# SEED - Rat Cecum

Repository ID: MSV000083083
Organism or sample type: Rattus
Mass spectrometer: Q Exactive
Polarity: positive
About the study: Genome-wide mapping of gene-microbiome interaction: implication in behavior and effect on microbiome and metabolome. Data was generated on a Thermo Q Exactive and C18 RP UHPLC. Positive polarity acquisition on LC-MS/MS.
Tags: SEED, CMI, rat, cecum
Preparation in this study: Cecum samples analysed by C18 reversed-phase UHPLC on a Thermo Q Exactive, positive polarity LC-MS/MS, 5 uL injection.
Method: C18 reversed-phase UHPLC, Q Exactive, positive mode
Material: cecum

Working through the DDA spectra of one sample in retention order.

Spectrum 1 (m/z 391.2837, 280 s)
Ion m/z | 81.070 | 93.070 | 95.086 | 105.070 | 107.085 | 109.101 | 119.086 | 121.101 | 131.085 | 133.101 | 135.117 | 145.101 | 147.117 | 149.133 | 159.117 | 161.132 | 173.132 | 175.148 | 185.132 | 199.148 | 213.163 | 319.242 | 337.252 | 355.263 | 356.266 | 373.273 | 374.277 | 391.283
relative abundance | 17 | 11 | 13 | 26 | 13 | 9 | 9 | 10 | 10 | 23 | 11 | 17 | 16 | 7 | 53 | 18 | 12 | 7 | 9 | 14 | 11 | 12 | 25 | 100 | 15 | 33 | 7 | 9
ann | C6H9+ | C7H9+ | C7H11+ | C8H9+ | C8H11+ | C8H13+ | C9H11+ | C9H13+ | C10H11+ | C10H13+ | C10H15+ | C11H13+ | C11H15+ | C11H17+ | C12H15+ | C12H17+ | C13H17+ | C13H19+ | C14H17+ | C15H19+ | C16H21+ | C24H31+ (loss of H8O4) | C24H33O+ (loss of 3 H2O) | C24H35O2+ (loss of 2 H2O) | - | C24H37O3+ (loss of H2O) | - | C24H39O4+ precursor
Interpretation: C24H39O4+; most likely C24H38O4 as [M+H]+. No structure assigned.
Chance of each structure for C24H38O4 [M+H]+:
  CC(CCC(=O)O)C1CCC2C3CC(=O)C4CC(O)CCC4(C)C3CCC12C (0.09)
  3beta,7beta-Dihydroxychol-5-en-24-oic Acid, CC(CCC(=O)O)C1CCC2C3C(O)C=C4CC(O)CCC4(C)C3CCC12C (0.05)
  none of these (0.86)

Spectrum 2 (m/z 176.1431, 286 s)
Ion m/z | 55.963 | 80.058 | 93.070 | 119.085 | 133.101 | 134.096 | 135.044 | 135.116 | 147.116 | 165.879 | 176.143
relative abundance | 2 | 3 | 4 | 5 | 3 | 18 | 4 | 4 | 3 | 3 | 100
ann | - | - | C7H9+ (loss of C5H9N) | C9H11+ (loss of C3H7N) | C10H13+ (loss of C2H5N) | C9H12N+ (loss of C3H6) | - | C10H15+ (loss of C2H3N) | C11H15+ (loss of CH3N) | - | C12H18N+ precursor
Interpretation: Composition C12H18N+; not identified further.

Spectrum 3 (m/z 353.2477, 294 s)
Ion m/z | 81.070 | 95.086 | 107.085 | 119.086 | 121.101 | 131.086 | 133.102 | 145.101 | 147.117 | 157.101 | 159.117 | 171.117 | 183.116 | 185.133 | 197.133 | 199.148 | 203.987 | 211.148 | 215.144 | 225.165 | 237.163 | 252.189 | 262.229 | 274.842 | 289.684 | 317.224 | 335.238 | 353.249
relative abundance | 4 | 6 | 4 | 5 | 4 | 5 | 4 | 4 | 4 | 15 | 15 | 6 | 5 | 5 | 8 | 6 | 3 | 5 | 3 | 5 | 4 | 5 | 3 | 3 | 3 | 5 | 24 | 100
ann | C6H9+ | C7H11+ | C8H11+ | C9H11+ | C9H13+ | C10H11+ | C10H13+ | C11H13+ | C11H15+ | C12H13+ | C12H15+ | C13H15+ | C14H15+ | C14H17+ | C15H17+ | C15H19+ | - | C16H19+ | C15H19O+ | C17H21+ | C18H21+ | - | C18H30O+• | - | - | - | C24H31O+ (loss of H2O) | C24H33O2+ precursor
Interpretation: Composition C24H33O2+; not identified further. Likely class: Steroids and steroid derivatives.
